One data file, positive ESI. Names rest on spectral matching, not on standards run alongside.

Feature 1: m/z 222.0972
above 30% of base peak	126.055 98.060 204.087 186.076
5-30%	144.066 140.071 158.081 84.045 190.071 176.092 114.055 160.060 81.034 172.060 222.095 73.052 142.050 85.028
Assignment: Likely formula C8H15NO6 ([M+H]+, ion C8H16NO6+). RT = 90 s.
Peak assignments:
- m/z 222.095 C8H16NO6+ (precursor)
- m/z 204.087 C8H14NO5+
- m/z 190.071 C7H12NO5+
- m/z 186.076 C8H12NO4+
- m/z 176.092 C7H14NO4+
- m/z 172.060 C7H10NO4+
- m/z 160.060 C6H10NO4+
- m/z 158.081 C7H12NO3+
- m/z 144.066 C6H10NO3+
- m/z 142.050 C6H8NO3+
- m/z 140.071 C7H10NO2+
- m/z 126.055 C6H8NO2+
- m/z 114.055 C5H8NO2+
- m/z 98.060 C5H8NO+
- m/z 85.028 C4H5O2+
- m/z 84.045 C4H6NO+
- m/z 81.034 C5H5O+

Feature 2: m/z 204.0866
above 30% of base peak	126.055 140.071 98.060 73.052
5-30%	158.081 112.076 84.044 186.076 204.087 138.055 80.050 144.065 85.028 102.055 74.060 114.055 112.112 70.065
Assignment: Composition C8H14NO5+; not identified further. RT = 89 s.
Peak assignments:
- m/z 204.087 C8H14NO5+ (precursor)
- m/z 186.076 C8H12NO4+
- m/z 158.081 C7H12NO3+
- m/z 144.065 C6H10NO3+
- m/z 140.071 C7H10NO2+
- m/z 138.055 C7H8NO2+
- m/z 126.055 C6H8NO2+
- m/z 114.055 C5H8NO2+
- m/z 112.076 C6H10NO+
- m/z 102.055 C4H8NO2+
- m/z 98.060 C5H8NO+
- m/z 85.028 C4H5O2+
- m/z 84.044 C4H6NO+
- m/z 80.050 C5H6N+
- m/z 74.060 C3H8NO+
- m/z 70.065 C4H8N+

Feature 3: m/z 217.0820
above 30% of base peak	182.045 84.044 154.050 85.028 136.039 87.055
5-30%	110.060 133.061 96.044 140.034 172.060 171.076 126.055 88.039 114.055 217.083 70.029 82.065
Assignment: Composition C8H13N2O5+; not identified further. Class: Carboxylic acids and derivatives. RT = 93 s.
Peak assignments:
- m/z 217.083 C8H13N2O5+ (precursor)
- m/z 182.045 C8H8NO4+
- m/z 172.060 C7H10NO4+
- m/z 171.076 C7H11N2O3+
- m/z 154.050 C7H8NO3+
- m/z 140.034 C6H6NO3+
- m/z 136.039 C7H6NO2+
- m/z 133.061 C4H9N2O3+
- m/z 126.055 C6H8NO2+
- m/z 114.055 C5H8NO2+
- m/z 110.060 C6H8NO+
- m/z 96.044 C5H6NO+
- m/z 88.039 C3H6NO2+
- m/z 87.055 C3H7N2O+
- m/z 85.028 C4H5O2+
- m/z 84.044 C4H6NO+
- m/z 82.065 C5H8N+
- m/z 70.029 C3H4NO+

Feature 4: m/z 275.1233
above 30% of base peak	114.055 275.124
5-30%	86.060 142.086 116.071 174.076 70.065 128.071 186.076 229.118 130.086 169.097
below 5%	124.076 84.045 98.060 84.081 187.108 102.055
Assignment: Likely formula C11H18N2O6 ([M+H]+, ion C11H19N2O6+). Class: Carboxylic acids and derivatives. RT = 88 s.
Peak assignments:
- m/z 275.124 C11H19N2O6+ (precursor)
- m/z 229.118 C10H17N2O4+
- m/z 186.076 C8H12NO4+
- m/z 174.076 C7H12NO4+
- m/z 169.097 C8H13N2O2+
- m/z 142.086 C7H12NO2+
- m/z 130.086 C6H12NO2+
- m/z 128.071 C6H10NO2+
- m/z 124.076 C7H10NO+
- m/z 116.071 C5H10NO2+
- m/z 114.055 C5H8NO2+
- m/z 98.060 C5H8NO+
- m/z 86.060 C4H8NO+
- m/z 84.045 C4H6NO+
- m/z 70.065 C4H8N+

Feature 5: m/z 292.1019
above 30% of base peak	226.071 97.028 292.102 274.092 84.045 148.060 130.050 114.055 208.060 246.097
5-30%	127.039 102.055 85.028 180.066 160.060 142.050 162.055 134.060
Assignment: Composition C11H18NO8+; not identified further. Class: Carboxylic acids and derivatives. RT = 86 s.
Peak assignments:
- m/z 292.102 C11H18NO8+ (precursor)
- m/z 274.092 C11H16NO7+
- m/z 246.097 C10H16NO6+
- m/z 226.071 C10H12NO5+
- m/z 208.060 C10H10NO4+
- m/z 180.066 C9H10NO3+
- m/z 162.055 C9H8NO2+
- m/z 160.060 C6H10NO4+
- m/z 148.060 C5H10NO4+
- m/z 142.050 C6H8NO3+
- m/z 134.060 C8H8NO+
- m/z 130.050 C5H8NO3+
- m/z 127.039 C6H7O3+
- m/z 114.055 C5H8NO2+
- m/z 102.055 C4H8NO2+
- m/z 97.028 C5H5O2+
- m/z 85.028 C4H5O2+
- m/z 84.045 C4H6NO+

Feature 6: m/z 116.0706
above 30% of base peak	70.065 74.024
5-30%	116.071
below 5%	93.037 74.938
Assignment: Composition C5H10NO2+; not identified further. Class: Carboxylic acids and derivatives. RT = 91 s.
Peak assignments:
- m/z 116.071 C5H10NO2+ (precursor)
- m/z 74.024 C2H4NO2+
- m/z 70.065 C4H8N+

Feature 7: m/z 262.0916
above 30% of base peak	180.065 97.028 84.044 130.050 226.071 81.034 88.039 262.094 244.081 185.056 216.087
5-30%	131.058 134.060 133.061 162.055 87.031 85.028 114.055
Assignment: Composition C10H16NO7+; not identified further. RT = 87 s.
Peak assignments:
- m/z 262.094 C10H16NO7+ (precursor)
- m/z 244.081 C10H14NO6+
- m/z 226.071 C10H12NO5+
- m/z 216.087 C9H14NO5+
- m/z 180.065 C9H10NO3+
- m/z 162.055 C9H8NO2+
- m/z 134.060 C8H8NO+
- m/z 130.050 C5H8NO3+
- m/z 114.055 C5H8NO2+
- m/z 97.028 C5H5O2+
- m/z 88.039 C3H6NO2+
- m/z 85.028 C4H5O2+
- m/z 84.044 C4H6NO+
- m/z 81.034 C5H5O+

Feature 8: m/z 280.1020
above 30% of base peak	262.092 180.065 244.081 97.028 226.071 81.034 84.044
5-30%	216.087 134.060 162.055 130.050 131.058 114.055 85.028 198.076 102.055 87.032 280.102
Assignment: Likely formula C10H17NO8 ([M+H]+, ion C10H18NO8+). Class: Carboxylic acids and derivatives. RT = 87 s.
Peak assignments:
- m/z 280.102 C10H18NO8+ (precursor)
- m/z 262.092 C10H16NO7+
- m/z 244.081 C10H14NO6+
- m/z 226.071 C10H12NO5+
- m/z 216.087 C9H14NO5+
- m/z 198.076 C9H12NO4+
- m/z 180.065 C9H10NO3+
- m/z 162.055 C9H8NO2+
- m/z 134.060 C8H8NO+
- m/z 130.050 C5H8NO3+
- m/z 114.055 C5H8NO2+
- m/z 102.055 C4H8NO2+
- m/z 97.028 C5H5O2+
- m/z 85.028 C4H5O2+
- m/z 84.044 C4H6NO+
- m/z 81.034 C5H5O+
Possible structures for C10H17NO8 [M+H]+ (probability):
- O=C(O)CCC(NCC1(O)OCC(O)C1O)C(=O)O (in silico): 7%
- O=C(O)CCC(NCC(=O)C(O)C(O)CO)C(=O)O (in silico): 4%
- NC(CCC(=O)O)C(=O)OCC1OC(O)C(O)C1O: 4%
- something else: 85%

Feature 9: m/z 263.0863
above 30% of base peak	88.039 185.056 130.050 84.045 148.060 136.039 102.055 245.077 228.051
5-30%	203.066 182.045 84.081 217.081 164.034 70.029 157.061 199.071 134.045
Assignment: [M+H]+ of Asp-Glu (C9H14N2O7); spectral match. NC(CC(=O)O)C(=O)NC(CCC(=O)O)C(=O)O A positional isomer or stereoisomer could give the same spectrum. (Organic acids and derivatives > Carboxylic acids and derivatives). RT = 89 s.
Peak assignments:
- m/z 245.077 C9H13N2O6+
- m/z 228.051 C9H10NO6+
- m/z 217.081 C8H13N2O5+
- m/z 203.066 C7H11N2O5+
- m/z 199.071 C8H11N2O4+
- m/z 185.056 C7H9N2O4+
- m/z 182.045 C8H8NO4+
- m/z 164.034 C8H6NO3+
- m/z 157.061 C6H9N2O3+
- m/z 148.060 C5H10NO4+ (piece *NC(CCC(=O)O)C(=O)O)
- m/z 136.039 C7H6NO2+
- m/z 130.050 C5H8NO3+
- m/z 102.055 C4H8NO2+
- m/z 88.039 C3H6NO2+
- m/z 84.045 C4H6NO+
- m/z 70.029 C3H4NO+

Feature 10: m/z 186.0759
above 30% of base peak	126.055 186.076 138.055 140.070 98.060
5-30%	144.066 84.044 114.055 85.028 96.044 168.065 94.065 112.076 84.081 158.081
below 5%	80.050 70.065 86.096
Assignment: Composition C8H12NO4+; not identified further. Possibly formed in the source. RT = 90 s.
Peak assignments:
- m/z 186.076 C8H12NO4+ (precursor)
- m/z 168.065 C8H10NO3+
- m/z 158.081 C7H12NO3+
- m/z 144.066 C6H10NO3+
- m/z 140.070 C7H10NO2+
- m/z 138.055 C7H8NO2+
- m/z 126.055 C6H8NO2+
- m/z 114.055 C5H8NO2+
- m/z 112.076 C6H10NO+
- m/z 98.060 C5H8NO+
- m/z 96.044 C5H6NO+
- m/z 94.065 C6H8N+
- m/z 85.028 C4H5O2+
- m/z 84.081 C5H10N+
- m/z 84.044 C4H6NO+
- m/z 80.050 C5H6N+
- m/z 70.065 C4H8N+

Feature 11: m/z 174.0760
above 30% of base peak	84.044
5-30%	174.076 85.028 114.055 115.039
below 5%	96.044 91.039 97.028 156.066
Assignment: Composition C7H12NO4+; not identified further. RT = 91 s.
Peak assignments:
- m/z 174.076 C7H12NO4+ (precursor)
- m/z 115.039 C5H7O3+
- m/z 114.055 C5H8NO2+
- m/z 96.044 C5H6NO+
- m/z 91.039 C3H7O3+
- m/z 85.028 C4H5O2+
- m/z 84.044 C4H6NO+

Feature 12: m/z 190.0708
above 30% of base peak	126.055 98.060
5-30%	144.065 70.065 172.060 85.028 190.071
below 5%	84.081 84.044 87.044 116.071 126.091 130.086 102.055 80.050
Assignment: Composition C7H12NO5+; not identified further. Class: Carboxylic acids and derivatives. Possibly formed in the source. RT = 89 s.
Peak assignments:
- m/z 190.071 C7H12NO5+ (precursor)
- m/z 172.060 C7H10NO4+
- m/z 144.065 C6H10NO3+
- m/z 126.055 C6H8NO2+
- m/z 98.060 C5H8NO+
- m/z 85.028 C4H5O2+
- m/z 70.065 C4H8N+

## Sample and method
Organism: Solanum lycopersicum
Instrument: Q Exactive
This injection: extract: methanol-water (1:1); material: Leaves; method: Scherzo column, positive ESI, Q Exactive
Data set: Tomato Endophyte Positive Mode
